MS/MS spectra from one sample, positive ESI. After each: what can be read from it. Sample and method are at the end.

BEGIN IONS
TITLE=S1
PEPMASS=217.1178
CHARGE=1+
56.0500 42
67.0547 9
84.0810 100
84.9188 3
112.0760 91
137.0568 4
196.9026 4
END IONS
Likely formula C9H16N2O4 ([M+H]+, ion C9H17N2O4+). Likely class: Carboxylic acids and derivatives. Retention time: 146 s. CE 53.
Possible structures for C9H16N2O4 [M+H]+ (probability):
2-acetamido-6-formamidohexanoic acid, CC(=O)NC(CCCCNC=O)C(=O)O (in silico): 0.15
2,5-Bis(acetylamino)pentanoic acid, CC(=O)NCCCC(NC(C)=O)C(=O)O: 0.03
6-acetamido-2-formamidohexanoic acid, CC(=O)NCCCCC(NC=O)C(=O)O: 0.03
none of these: 0.79
Annotated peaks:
56.0500 C3H6N+ loss of C6H11NO4
67.0547 C5H7+ loss of C4H10N2O4
84.0810 C5H10N+ loss of C4H7NO4
112.0760 C6H10NO+ loss of C3H7NO3

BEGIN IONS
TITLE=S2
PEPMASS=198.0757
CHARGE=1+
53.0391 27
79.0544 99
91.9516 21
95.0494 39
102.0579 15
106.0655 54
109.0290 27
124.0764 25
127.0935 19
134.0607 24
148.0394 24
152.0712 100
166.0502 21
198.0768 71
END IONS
Likely formula C9H11NO4 ([M+H]+, ion C9H12NO4+). Retention time: 146 s. CE 53.
Possible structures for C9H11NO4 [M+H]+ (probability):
dopa, NC(Cc1ccc(O)c(O)c1)C(=O)O: 0.07
2-(4-hydroxy-3,5-dimethyl-6-oxo-1H-pyridin-2-yl)acetic acid, Cc1c(O)nc(CC(=O)O)c(C)c1O: 0.05
CC=C1C=C(C(=O)O)NC(C(=O)O)C1 (in silico): 0.04
none of these: 0.84
Annotated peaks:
53.0391 C4H5+ loss of C5H7NO4
79.0544 C6H7+ loss of C3H5NO4
95.0494 C6H7O+ loss of C3H5NO3
106.0655 C7H8N+ loss of C2H4O4
109.0290 C6H5O2+ loss of C3H7NO2
124.0764 C7H10NO+ loss of C2H2O3
134.0607 C8H8NO+ loss of CH2O2 + H2O
148.0394 C8H6NO2+ loss of CH6O2
152.0712 C8H10NO2+ loss of CH2O2
166.0502 C8H8NO3+ loss of CH4O
198.0768 C9H12NO4+ precursor

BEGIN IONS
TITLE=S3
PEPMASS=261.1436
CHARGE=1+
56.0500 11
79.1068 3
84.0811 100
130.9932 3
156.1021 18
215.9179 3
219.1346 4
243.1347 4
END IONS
The ion is C11H21N2O5+. Likely class: Carboxylic acids and derivatives. Retention time: 147 s. CE 53.
Possible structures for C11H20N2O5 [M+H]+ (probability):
CC(=O)NC(CCCCNC(C)C(=O)O)C(=O)O: 0.12
none of these: 0.88
Annotated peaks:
56.0500 C3H6N+
84.0811 C5H10N+ loss of C6H11NO5
156.1021 C8H14NO2+ loss of C3H7NO3
219.1346 C9H19N2O4+ loss of C2H2O

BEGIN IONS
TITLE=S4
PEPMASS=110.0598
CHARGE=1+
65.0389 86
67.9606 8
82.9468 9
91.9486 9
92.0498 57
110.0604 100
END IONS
The ion is C6H8NO+. Retention time: 147 s. CE 53.
Annotated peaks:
65.0389 C5H5+ loss of CH3NO
92.0498 C6H6N+ loss of H2O
110.0604 C6H8NO+ precursor

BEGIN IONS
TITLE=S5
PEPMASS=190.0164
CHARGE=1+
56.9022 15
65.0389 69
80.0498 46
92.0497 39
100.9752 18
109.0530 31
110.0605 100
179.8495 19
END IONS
Likely formula C6H7NO4S ([M+H]+, ion C6H8NO4S+). Likely class: Organic sulfuric acids and derivatives. Retention time: 149 s. CE 53.
Possible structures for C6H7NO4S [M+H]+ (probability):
2-Aminophenyl sulfate, Nc1ccccc1OS(=O)(=O)O: 0.16
4-aminophenyl hydrogen sulfate, Nc1ccc(OS(=O)(=O)O)cc1: 0.05
none of these: 0.79
Annotated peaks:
65.0389 C5H5+ loss of CH3NO4S
80.0498 C5H6N+ loss of CH2O4S
92.0497 C6H6N+ loss of H2O4S
109.0530 C6H7NO+•
110.0605 C6H8NO+ loss of SO3

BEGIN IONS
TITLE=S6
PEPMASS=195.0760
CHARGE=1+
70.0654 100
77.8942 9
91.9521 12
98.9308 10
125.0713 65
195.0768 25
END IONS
The ion is C9H11N2O3+. Retention time: 150 s. CE 53.
Annotated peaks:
70.0654 C4H8N+ loss of C5H3NO3
125.0713 C6H9N2O+ loss of C3H2O2
195.0768 C9H11N2O3+ precursor

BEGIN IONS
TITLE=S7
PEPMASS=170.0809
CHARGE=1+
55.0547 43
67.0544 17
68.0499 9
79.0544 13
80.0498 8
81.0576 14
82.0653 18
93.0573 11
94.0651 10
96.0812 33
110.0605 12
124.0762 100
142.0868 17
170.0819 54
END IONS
The ion is C8H12NO3+. Retention time: 159 s. CE 53.
Annotated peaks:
55.0547 C4H7+ loss of C4H5NO3
67.0544 C5H7+ loss of C3H5NO3
68.0499 C4H6N+ loss of C4H6O3
79.0544 C6H7+ loss of C2H5NO3
80.0498 C5H6N+ loss of C3H6O3
82.0653 C5H8N+ loss of C3H4O3
93.0573 C6H7N+•
94.0651 C6H8N+ loss of C2H4O3
96.0812 C6H10N+ loss of C2H2O3
110.0605 C6H8NO+ loss of C2H4O2
124.0762 C7H10NO+ loss of CH2O2
142.0868 C7H12NO2+ loss of CO
170.0819 C8H12NO3+ precursor

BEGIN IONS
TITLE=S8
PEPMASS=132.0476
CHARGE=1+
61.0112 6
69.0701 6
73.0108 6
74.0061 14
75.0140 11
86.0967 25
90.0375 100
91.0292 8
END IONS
The ion is C5H10NOS+. Retention time: 160 s. CE 53.
Possible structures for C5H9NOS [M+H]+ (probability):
N-(2-methylsulfanylethenyl)acetamide, CSC=CNC(C)=O: 0.35
none of these: 0.65
Annotated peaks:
61.0112 C2H5S+ loss of C3H5NO
69.0701 C5H9+ loss of HNOS
73.0108 C3H5S+ loss of C2H5NO
74.0061 C2H4NS+ loss of C3H6O
90.0375 C3H8NS+ loss of C2H2O

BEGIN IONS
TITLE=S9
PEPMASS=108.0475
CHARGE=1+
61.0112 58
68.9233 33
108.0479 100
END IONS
The ion is C3H10NOS+. Another ion of the same compound would help confirm this. Retention time: 163 s. CE 53.
Annotated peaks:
61.0112 C2H5S+ loss of CH5NO
108.0479 C3H10NOS+ precursor

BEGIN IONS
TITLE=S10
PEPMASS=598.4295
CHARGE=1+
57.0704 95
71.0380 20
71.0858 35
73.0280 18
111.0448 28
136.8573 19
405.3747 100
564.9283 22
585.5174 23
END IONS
Likely formula C33H56O8 ([M+NH4]+, ion C33H60NO8+). Retention time: 163 s. CE 53.
Possible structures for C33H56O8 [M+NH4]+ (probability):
CCCCCCCCCCCCCCCCCCCCCc1cc(O)cc(OC2OC(C(=O)O)C(O)C(O)C2O)c1 (in silico): 0.18
none of these: 0.82
Annotated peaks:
57.0704 C4H9+
71.0858 C5H11+
73.0280 C3H5O2+
111.0448 C6H7O2+
405.3747 C27H49O2+ loss of C6H11NO6

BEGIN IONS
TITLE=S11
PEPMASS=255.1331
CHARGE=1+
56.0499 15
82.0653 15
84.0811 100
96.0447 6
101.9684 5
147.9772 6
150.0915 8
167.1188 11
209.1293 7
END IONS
Likely formula C12H18N2O4 ([M+H]+, ion C12H19N2O4+). Retention time: 167 s. CE 53.
Possible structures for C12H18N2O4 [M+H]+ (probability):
2-acetamido-6-(5-oxo-2H-pyrrol-1-yl)hexanoic acid, CC(=O)NC(CCCCN1CC=CC1=O)C(=O)O: 0.43
Pyridosine, Cc1cc(=O)c(O)cn1CCCCC(N)C(=O)O: 0.07
CC#CC(=O)NCCCCC(NC(C)=O)C(=O)O (in silico): 0.04
none of these: 0.46
Annotated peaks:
56.0499 C3H6N+ loss of C9H13NO4
82.0653 C5H8N+ loss of C7H11NO4
84.0811 C5H10N+ loss of C7H9NO4
96.0447 C5H6NO+ loss of C7H13NO3
150.0915 C9H12NO+ loss of C3H7NO3
167.1188 C9H15N2O+ loss of C3H4O3
209.1293 C11H17N2O2+ loss of CH2O2

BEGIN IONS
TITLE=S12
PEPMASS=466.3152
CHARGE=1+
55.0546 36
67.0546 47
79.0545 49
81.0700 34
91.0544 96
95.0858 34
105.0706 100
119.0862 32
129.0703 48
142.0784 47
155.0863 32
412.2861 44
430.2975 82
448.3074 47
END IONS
The ion is C26H44NO6+. Likely class: Steroids and steroid derivatives. Retention time: 170 s. CE 53.
Annotated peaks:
55.0546 C4H7+
67.0546 C5H7+
79.0545 C6H7+
81.0700 C6H9+
91.0544 C7H7+
95.0858 C7H11+
105.0706 C8H9+
119.0862 C9H11+
129.0703 C10H9+
142.0784 C11H10+•
155.0863 C12H11+
412.2861 C26H38NO3+ loss of 3 H2O
430.2975 C26H40NO4+ loss of 2 H2O
448.3074 C26H42NO5+ loss of H2O

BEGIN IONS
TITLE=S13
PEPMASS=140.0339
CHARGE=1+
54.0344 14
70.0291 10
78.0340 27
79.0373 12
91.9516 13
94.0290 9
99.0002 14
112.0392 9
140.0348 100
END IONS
Likely formula C6H5NO3 ([M+H]+, ion C6H6NO3+). Retention time: 170 s. CE 53.
Possible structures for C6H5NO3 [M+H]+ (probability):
4-Hydroxynicotinic acid, O=C(O)c1c[nH]ccc1=O: 0.46
none of these: 0.54
Annotated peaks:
54.0344 C3H4N+ loss of C3H2O3
70.0291 C3H4NO+ loss of C3H2O2
78.0340 C5H4N+ loss of CH2O3
94.0290 C5H4NO+ loss of CH2O2
112.0392 C5H6NO2+ loss of CO
140.0348 C6H6NO3+ precursor

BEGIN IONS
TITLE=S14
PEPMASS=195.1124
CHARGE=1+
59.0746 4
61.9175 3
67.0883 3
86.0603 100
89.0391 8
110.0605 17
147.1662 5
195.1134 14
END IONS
The ion is C10H15N2O2+. Retention time: 173 s. CE 53.
Annotated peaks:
86.0603 C4H8NO+ loss of C6H7NO
89.0391 C7H5+ loss of C3H10N2O2
110.0605 C6H8NO+ loss of C4H7NO
195.1134 C10H15N2O2+ precursor

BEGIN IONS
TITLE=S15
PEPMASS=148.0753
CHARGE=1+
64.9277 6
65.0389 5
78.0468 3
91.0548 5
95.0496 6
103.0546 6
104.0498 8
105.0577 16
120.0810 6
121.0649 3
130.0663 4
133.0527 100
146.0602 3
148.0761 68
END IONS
Likely formula C9H9NO ([M+H]+, ion C9H10NO+). Likely class: Indoles and derivatives. Retention time: 176 s. CE 53.
Annotated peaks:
65.0389 C5H5+ loss of C4H5NO
91.0548 C7H7+ loss of C2H3NO
95.0496 C6H7O+ loss of C3H3N
103.0546 C8H7+ loss of CH3NO
104.0498 C7H6N+ loss of C2H4O
105.0577 C7H7N+•
120.0810 C8H10N+ loss of CO
133.0527 C8H7NO+•
148.0761 C9H10NO+ precursor

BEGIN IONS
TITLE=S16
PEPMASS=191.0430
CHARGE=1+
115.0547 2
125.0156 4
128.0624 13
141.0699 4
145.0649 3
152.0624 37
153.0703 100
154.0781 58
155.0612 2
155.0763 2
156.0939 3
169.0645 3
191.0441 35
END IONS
No annotation. Retention time: 189 s. CE 53.

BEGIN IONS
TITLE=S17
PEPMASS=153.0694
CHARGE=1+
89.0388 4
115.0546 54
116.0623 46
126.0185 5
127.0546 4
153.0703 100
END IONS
The ion is C12H9+. Retention time: 189 s. CE 53.
Annotated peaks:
89.0388 C7H5+ loss of C5H4
115.0546 C9H7+ loss of C3H2
127.0546 C10H7+ loss of C2H2
153.0703 C12H9+ precursor

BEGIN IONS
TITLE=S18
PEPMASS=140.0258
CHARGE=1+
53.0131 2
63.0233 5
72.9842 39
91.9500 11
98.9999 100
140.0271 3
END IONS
Tentative composition C7H7ClN+. Retention time: 189 s. CE 53.
Annotated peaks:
63.0233 C5H3+ loss of C2H4ClN
72.9842 C3H2Cl+ loss of C4H5N
98.9999 C5H4Cl+ loss of C2H3N
140.0271 C7H7ClN+ precursor

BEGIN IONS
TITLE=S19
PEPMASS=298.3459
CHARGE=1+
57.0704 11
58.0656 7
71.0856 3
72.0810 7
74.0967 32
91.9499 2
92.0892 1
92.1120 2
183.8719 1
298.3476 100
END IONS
The ion is C20H44N+. Retention time: 202 s. CE 53.
Annotated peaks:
57.0704 C4H9+
58.0656 C3H8N+
71.0856 C5H11+
72.0810 C4H10N+
74.0967 C4H12N+
298.3476 C20H44N+ precursor

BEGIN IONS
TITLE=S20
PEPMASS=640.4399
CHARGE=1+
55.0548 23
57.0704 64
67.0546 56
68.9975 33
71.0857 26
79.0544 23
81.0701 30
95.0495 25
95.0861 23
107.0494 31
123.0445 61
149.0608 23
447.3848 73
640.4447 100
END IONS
Likely formula C35H58O9 ([M+NH4]+, ion C35H62NO9+). Retention time: 205 s. CE 53.
Possible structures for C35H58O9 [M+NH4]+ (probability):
CCCCCCCCCCCCCCCCCCCCCC(=O)Cc1cc(O)cc(OC2OC(C(=O)O)C(O)C(O)C2O)c1 (in silico): 0.22
none of these: 0.78
Annotated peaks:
55.0548 C4H7+
57.0704 C4H9+
67.0546 C5H7+
68.9975 C3HO2+
71.0857 C5H11+
79.0544 C6H7+
81.0701 C6H9+
95.0495 C6H7O+
95.0861 C7H11+
107.0494 C7H7O+
123.0445 C7H7O2+
149.0608 C9H9O2+
447.3848 C29H51O3+ loss of C6H11NO6
640.4447 C35H62NO9+ precursor

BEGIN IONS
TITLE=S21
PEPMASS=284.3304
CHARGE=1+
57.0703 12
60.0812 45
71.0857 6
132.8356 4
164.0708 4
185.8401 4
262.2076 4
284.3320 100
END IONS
Likely formula C19H42N ([M]+, ion C19H42N+). Likely class: Organonitrogen compounds. Retention time: 212 s. CE 53.
Possible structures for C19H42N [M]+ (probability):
cetrimonium, CCCCCCCCCCCCCCCC[N+](C)(C)C: 0.17
none of these: 0.83
Annotated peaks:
57.0703 C4H9+
60.0812 C3H10N+
71.0857 C5H11+
284.3320 C19H42N+ precursor

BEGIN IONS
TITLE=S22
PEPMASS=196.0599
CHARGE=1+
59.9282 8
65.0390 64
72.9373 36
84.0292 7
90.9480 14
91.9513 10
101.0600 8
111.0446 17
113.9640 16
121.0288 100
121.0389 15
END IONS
The ion is C9H10NO4+. Retention time: 218 s. CE 53.
Annotated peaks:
65.0390 C5H5+ loss of C4H5NO4
111.0446 C6H7O2+ loss of C3H3NO2
121.0288 C7H5O2+ loss of C2H5NO2

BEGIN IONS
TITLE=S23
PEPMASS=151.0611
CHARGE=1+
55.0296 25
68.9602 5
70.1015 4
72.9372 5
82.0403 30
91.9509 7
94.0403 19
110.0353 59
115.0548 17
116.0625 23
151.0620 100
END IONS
The ion is C6H7N4O+. Retention time: 221 s. CE 53.
Annotated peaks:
55.0296 C2H3N2+ loss of C4H4N2O
82.0403 C3H4N3+ loss of C3H3NO
94.0403 C4H4N3+ loss of C2H3NO
110.0353 C4H4N3O+ loss of C2H3N
151.0620 C6H7N4O+ precursor

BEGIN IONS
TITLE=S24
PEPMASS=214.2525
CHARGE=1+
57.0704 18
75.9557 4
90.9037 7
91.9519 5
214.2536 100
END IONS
The ion is C14H32N+. Likely class: Organonitrogen compounds. Retention time: 221 s. CE 53.
Annotated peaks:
57.0704 C4H9+ loss of C10H23N
214.2536 C14H32N+ precursor

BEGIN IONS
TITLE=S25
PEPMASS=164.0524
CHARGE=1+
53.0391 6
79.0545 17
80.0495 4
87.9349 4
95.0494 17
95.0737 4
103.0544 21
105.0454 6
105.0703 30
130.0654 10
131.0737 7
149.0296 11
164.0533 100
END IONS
The ion is C9H10NS+. Retention time: 228 s. CE 53.
Annotated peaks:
53.0391 C4H5+ loss of C5H5NS
79.0545 C6H7+ loss of C3H3NS
80.0495 C5H6N+ loss of C4H4S
103.0544 C8H7+ loss of CH3NS
105.0703 C8H9+ loss of CHNS
130.0654 C9H8N+ loss of H2S
131.0737 C9H9N+•
149.0296 C8H7NS+•
164.0533 C9H10NS+ precursor

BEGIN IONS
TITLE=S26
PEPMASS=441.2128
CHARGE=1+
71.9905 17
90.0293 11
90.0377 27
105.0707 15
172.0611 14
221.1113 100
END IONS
The ion is C24H33N4S2+. Likely class: Benzene and substituted derivatives. Retention time: 231 s. CE 53.
Annotated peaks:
71.9905 C2H2NS+
90.0377 C3H8NS+
105.0707 C8H9+
221.1113 C12H17N2S+

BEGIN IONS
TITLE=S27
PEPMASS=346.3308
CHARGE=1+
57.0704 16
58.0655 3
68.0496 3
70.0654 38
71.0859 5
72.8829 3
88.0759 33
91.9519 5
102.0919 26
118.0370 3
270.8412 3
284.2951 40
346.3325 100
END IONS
The ion is C20H44NO3+. Retention time: 253 s. CE 53.
Annotated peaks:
57.0704 C4H9+
58.0655 C3H8N+
68.0496 C4H6N+
70.0654 C4H8N+
71.0859 C5H11+
88.0759 C4H10NO+
102.0919 C5H12NO+
284.2951 C18H38NO+ loss of C2H6O2
346.3325 C20H44NO3+ precursor

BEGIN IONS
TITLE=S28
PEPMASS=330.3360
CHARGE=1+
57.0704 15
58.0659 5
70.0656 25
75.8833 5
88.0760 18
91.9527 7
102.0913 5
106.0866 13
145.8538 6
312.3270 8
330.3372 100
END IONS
The ion is C20H44NO2+. Retention time: 254 s. CE 53.
Annotated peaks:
57.0704 C4H9+
312.3270 C20H42NO+ loss of H2O
330.3372 C20H44NO2+ precursor

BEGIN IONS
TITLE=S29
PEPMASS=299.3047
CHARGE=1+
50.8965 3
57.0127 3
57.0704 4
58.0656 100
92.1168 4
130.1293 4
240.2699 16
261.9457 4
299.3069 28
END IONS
The ion is C18H39N2O+. Retention time: 260 s. CE 53.
Annotated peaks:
57.0704 C4H9+
58.0656 C3H8N+
240.2699 C16H34N+ loss of C2H5NO
299.3069 C18H39N2O+ precursor

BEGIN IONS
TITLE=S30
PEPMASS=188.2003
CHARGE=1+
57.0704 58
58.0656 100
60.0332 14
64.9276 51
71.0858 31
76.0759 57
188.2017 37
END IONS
Likely formula C11H25NO ([M+H]+, ion C11H26NO+). Retention time: 263 s. CE 53.
Annotated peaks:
57.0704 C4H9+ loss of C7H17NO
58.0656 C3H8N+ loss of C8H18O
71.0858 C5H11+ loss of C6H15NO
76.0759 C3H10NO+ loss of C8H16
188.2017 C11H26NO+ precursor

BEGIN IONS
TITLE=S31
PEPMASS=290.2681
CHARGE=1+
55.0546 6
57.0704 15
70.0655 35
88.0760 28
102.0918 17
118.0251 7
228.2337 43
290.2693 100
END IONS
The ion is C16H36NO3+. Retention time: 270 s. CE 53.
Annotated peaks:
55.0546 C4H7+
57.0704 C4H9+
70.0655 C4H8N+
88.0760 C4H10NO+
102.0918 C5H12NO+ loss of C11H24O2
228.2337 C14H30NO+ loss of C2H6O2
290.2693 C16H36NO3+ precursor

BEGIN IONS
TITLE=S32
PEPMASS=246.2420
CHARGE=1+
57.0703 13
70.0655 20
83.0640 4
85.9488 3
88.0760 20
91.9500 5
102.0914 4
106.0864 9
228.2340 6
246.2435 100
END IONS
The ion is C14H32NO2+. Retention time: 273 s. CE 53.
Annotated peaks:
57.0703 C4H9+ loss of C10H23NO2
246.2435 C14H32NO2+ precursor

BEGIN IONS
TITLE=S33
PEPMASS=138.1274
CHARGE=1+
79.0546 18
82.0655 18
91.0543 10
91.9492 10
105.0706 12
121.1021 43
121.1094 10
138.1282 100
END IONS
The ion is C9H16N+. Retention time: 273 s. CE 53.
Annotated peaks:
79.0546 C6H7+ loss of C3H9N
82.0655 C5H8N+ loss of C4H8
121.1021 C9H13+ loss of NH3
138.1282 C9H16N+ precursor

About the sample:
Sample origin: Rattus norvegicus
MS platform: Thermo Q Exactive Orbitrap
Material: serum
Dose: 15 mg/kg/day
Time: 3 weeks treatment
Health: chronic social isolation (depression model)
Treatment: fluoxetine
Run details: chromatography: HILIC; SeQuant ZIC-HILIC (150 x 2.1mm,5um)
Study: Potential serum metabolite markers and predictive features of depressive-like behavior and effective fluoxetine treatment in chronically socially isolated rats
